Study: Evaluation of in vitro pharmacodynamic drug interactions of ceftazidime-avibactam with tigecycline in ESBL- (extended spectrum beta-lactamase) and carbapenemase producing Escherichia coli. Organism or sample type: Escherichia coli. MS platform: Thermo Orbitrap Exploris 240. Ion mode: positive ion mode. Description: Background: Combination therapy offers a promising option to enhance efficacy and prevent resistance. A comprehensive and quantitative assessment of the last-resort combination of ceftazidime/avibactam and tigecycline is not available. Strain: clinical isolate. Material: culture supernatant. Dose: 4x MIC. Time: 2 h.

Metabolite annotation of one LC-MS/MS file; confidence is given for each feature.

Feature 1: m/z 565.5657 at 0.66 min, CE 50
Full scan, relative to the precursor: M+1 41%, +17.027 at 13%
{"ms2": {"94.126": 143,"269.242": 159,"282.279": [828, "C18H36NO+"],"310.311": [999, "C20H40NO+"],"535.439": 153}}
Ion formula C36H73N2O2+; adduct and structure open. Confidence 0.93.
Possible structures for C36H72N2O2 [M+H]+ (probability): N-[2-(hexadecanoylamino)ethyl]octadecanamide, CCCCCCCCCCCCCCCCCC(=O)NCCNC(=O)CCCCCCCCCCCCCCC: 37% | N-[4-(hexadecanoylamino)butyl]hexadecanamide, CCCCCCCCCCCCCCCC(=O)NCCCCNC(=O)CCCCCCCCCCCCCCC: 4% | other: 59%

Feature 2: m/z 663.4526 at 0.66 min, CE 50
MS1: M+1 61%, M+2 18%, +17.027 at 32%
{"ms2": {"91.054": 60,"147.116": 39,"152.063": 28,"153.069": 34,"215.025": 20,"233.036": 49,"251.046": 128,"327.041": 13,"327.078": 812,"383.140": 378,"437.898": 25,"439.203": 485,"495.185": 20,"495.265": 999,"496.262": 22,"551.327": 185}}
Unknown.

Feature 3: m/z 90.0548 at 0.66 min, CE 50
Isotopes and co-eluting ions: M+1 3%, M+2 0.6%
{"ms2": {"44.049": [999, "C2H6N+ loss of CH2O2"],"47.931": 20,"72.081": 24,"76.032": 15,"90.055": [49, "precursor"]}}
Ion formula C3H8NO2+; adduct and structure open. Confidence 1.00.
Possible structures for C3H7NO2 [M+H]+ (probability): Alanine, CC(N)C(=O)O: 5% | Sarcosine, CNCC(=O)O: 4% | beta-Alanine, NCCC(=O)O: 3% | other: 88%

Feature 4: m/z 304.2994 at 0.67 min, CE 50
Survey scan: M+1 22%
{"ms2": {"58.065": [390, "C3H8N+"],"91.054": [999, "C7H7+"],"175.061": 17,"212.237": [221, "C14H30N+ loss of C7H8"],"304.300": [328, "precursor"]}}
Benzododecinium, CCCCCCCCCCCC[N+](C)(C)Cc1ccccc1 or a close isomer (C21H38N, [M]+). Confidence 0.97.
Possible structures for C21H38N [M]+ (probability): Benzododecinium, CCCCCCCCCCCC[N+](C)(C)Cc1ccccc1: 97% | other: 3%

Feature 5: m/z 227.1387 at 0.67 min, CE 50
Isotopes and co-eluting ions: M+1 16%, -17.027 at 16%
{"ms2": {"58.065": [490, "C3H8N+ loss of C8H11NO3"],"68.049": [622, "C4H6N+ loss of C7H13NO3"],"70.065": [999, "C4H8N+ loss of C7H11NO3"],"82.065": [543, "C5H8N+ loss of C6H11NO3"],"86.096": [693, "C5H12N+ loss of C6H7NO3"],"111.050": 341,"153.139": [763, "C9H17N2+ loss of C2H2O3"],"181.133": [831, "C10H17N2O+ loss of CH2O2"],"227.141": [410, "precursor"]}}
Likely formula C11H18N2O3 ([M+H]+, ion C11H19N2O3+). Confidence 0.97.
Possible structures for C11H18N2O3 [M+H]+ (probability): cyclo(L-Leu-L-4-Hyp), CC(C)CC1NC(=O)C2CC(O)CN2C1=O: 12% | CC(C)CC1NC(=O)C2C(O)CCN2C1=O: 10% | CCC(C)C1NC(=O)C2C(O)CCN2C1=O: 7% | CCC(C)C1NC(=O)C2CCC(O)N2C1=O: 4% | Staphyloamide A, CCC(C)C1NC(=O)C2(O)CCCN2C1=O: 4% | other: 63%
